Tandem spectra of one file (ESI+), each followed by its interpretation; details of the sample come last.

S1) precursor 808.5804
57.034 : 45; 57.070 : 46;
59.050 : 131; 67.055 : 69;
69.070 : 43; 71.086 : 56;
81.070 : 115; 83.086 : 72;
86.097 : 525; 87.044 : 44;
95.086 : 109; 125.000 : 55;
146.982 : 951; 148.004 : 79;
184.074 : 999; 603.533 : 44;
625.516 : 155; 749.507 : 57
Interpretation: Best ion formula, uncertain: C44H84NNaO8P+. Estimated probability 0.52. Retention time: 7.7 min.
Peak assignments: 749.507 C41H75NaO8P+ (loss of C3H9N); 146.982 C2H5NaO4P+; 95.086 C7H11+; 87.044 C4H7O2+; 86.097 C5H12N+; 83.086 C6H11+; 81.070 C6H9+; 71.086 C5H11+; 69.070 C5H9+; 67.055 C5H7+; 59.050 C3H7O+; 57.070 C4H9+; 57.034 C3H5O+

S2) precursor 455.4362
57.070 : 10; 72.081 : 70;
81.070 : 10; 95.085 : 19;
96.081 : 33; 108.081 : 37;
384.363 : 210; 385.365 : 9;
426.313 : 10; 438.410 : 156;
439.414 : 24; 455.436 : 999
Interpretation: Ion C31H55N2+, likely [M+H]+ of C31H54N2; structure open. Class: Steroids and steroid derivatives. Estimated probability 0.77. Retention time: 7.8 min.
Candidates for C31H54N2 [M+H]+, with the chance of each: CC(C)CCCC(C)C1CCC2C3CCC4=CC(=NCCCCN)CCC4(C)C3CCC12C (in silico) 0.16; other 0.84
Peak assignments: 455.436 C31H55N2+ (precursor); 438.410 C31H52N+ (loss of NH3); 384.363 C27H46N+ (loss of C4H9N); 108.081 C7H10N+; 96.081 C6H10N+; 95.085 C7H11+; 81.070 C6H9+; 72.081 C4H10N+; 57.070 C4H9+

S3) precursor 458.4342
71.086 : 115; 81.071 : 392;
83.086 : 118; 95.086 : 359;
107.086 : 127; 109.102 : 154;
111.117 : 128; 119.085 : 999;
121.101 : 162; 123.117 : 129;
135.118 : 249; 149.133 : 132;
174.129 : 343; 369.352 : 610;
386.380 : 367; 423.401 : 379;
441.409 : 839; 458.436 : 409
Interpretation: Best ion formula, uncertain: C31H56NO+. Estimated probability 0.83. Retention time: 7.5 min.
Peak assignments: 458.436 C31H56NO+ (precursor); 441.409 C31H53O+ (loss of NH3); 423.401 C31H51+ (loss of H2O + NH3); 386.380 C27H48N+ (loss of C4H8O); 369.352 C27H45+ (loss of C4H11NO); 174.129 C12H16N+; 149.133 C11H17+; 135.118 C10H15+; 123.117 C9H15+; 119.085 C9H11+; 111.117 C8H15+; 109.102 C8H13+; 107.086 C8H11+; 95.086 C7H11+; 83.086 C6H11+; 81.071 C6H9+; 71.086 C5H11+

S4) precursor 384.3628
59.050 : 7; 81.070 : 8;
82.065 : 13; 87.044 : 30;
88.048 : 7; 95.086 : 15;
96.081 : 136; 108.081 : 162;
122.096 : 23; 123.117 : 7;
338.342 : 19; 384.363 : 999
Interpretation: Ion C27H46N+, likely [M+H]+ of C27H45N; structure open. Class: Steroids and steroid derivatives. Estimated probability 0.97. Retention time: 7.2 min.
Candidates for C27H45N [M+H]+, with the chance of each: CC(C)CCCC(C)C1CCC2C3CCC4=CC(=N)CCC4(C)C3CCC12C (in silico) 0.17; other 0.83
Peak assignments: 384.363 C27H46N+ (precursor); 123.117 C9H15+; 122.096 C8H12N+; 108.081 C7H10N+; 96.081 C6H10N+; 95.086 C7H11+; 82.065 C5H8N+; 81.070 C6H9+

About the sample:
Sample origin: Homo sapiens
Instrument: Q Exactive
Study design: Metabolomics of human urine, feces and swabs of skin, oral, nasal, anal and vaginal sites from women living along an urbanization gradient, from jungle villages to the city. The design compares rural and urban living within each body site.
Material: anal region
Extract: ethanol-water (9:1)
Method: C18 positive ESI, Q Exactive
Clinical group: healthy
Project: Amerindians UrbanizationGradient
Keywords: feces, urine, skin, urban
MassIVE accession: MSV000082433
